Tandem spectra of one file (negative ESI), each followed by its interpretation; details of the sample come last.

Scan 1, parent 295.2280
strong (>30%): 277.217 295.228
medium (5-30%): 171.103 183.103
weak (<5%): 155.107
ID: The ion is C18H31O3-. CE 27.5.
Fragment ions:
- 155.107 C9H15O2- loss of C9H16O
- 171.103 C9H15O3- loss of C9H16
- 183.103 C10H15O3- loss of C8H16
- 277.217 C18H29O2- loss of H2O
- 295.228 precursor

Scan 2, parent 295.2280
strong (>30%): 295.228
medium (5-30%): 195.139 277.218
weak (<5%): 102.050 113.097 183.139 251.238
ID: The ion is C18H31O3-. Class: Fatty Acyls. CE 27.5.
Fragment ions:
- 113.097 C7H13O- loss of C11H18O2
- 183.139 C11H19O2- loss of C7H12O
- 195.139 C12H19O2- loss of C6H12O
- 251.238 C17H31O- loss of CO2
- 277.218 C18H29O2- loss of H2O
- 295.228 precursor

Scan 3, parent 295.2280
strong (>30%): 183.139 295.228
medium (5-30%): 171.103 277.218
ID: The ion is C18H31O3-. CE 27.5.
Fragment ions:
- 171.103 C9H15O3- loss of C9H16
- 183.139 C11H19O2- loss of C7H12O
- 277.218 C18H29O2- loss of H2O
- 295.228 precursor

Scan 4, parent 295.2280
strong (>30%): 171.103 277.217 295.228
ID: The ion is C18H31O3-. CE 27.5.
Fragment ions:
- 171.103 C9H15O3- loss of C9H16
- 277.217 C18H29O2- loss of H2O
- 295.228 precursor

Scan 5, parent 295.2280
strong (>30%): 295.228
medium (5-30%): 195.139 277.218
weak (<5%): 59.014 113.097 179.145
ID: The ion is C18H31O3-. CE 27.5.
Fragment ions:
- 59.014 C2H3O2-
- 113.097 C7H13O- loss of C11H18O2
- 179.145 C12H19O- loss of C6H12O2
- 195.139 C12H19O2- loss of C6H12O
- 277.218 C18H29O2- loss of H2O
- 295.228 precursor

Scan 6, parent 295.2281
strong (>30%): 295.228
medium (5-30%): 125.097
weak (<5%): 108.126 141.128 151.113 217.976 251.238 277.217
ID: Precursor ion composition C18H31O3-; no structure assigned. CE 27.5.
Fragment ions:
- 125.097 C8H13O- loss of C10H18O2
- 141.128 C9H17O- loss of C9H14O2
- 151.113 C10H15O- loss of C8H16O2
- 251.238 C17H31O- loss of CO2
- 277.217 C18H29O2- loss of H2O
- 295.228 precursor

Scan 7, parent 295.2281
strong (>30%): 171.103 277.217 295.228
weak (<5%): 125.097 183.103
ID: The ion is C18H31O3-. CE 27.5.
Fragment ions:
- 125.097 C8H13O- loss of C10H18O2
- 171.103 C9H15O3- loss of C9H16
- 183.103 C10H15O3- loss of C8H16
- 277.217 C18H29O2- loss of H2O
- 295.228 precursor

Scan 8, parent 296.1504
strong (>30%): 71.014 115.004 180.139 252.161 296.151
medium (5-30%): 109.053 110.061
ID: The ion is C15H22NO5-. CE 27.5.
Fragment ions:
- 71.014 C3H3O2-
- 109.053 C6H7NO-•
- 110.061 C6H8NO- loss of C9H14O4
- 115.004 C4H3O4- loss of C11H19NO
- 180.139 C11H18NO- loss of C4H4O4
- 252.161 C14H22NO3- loss of CO2
- 296.151 precursor

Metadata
Species named by the depositors: Coptis chinensis
Instrument: Q Exactive
Project: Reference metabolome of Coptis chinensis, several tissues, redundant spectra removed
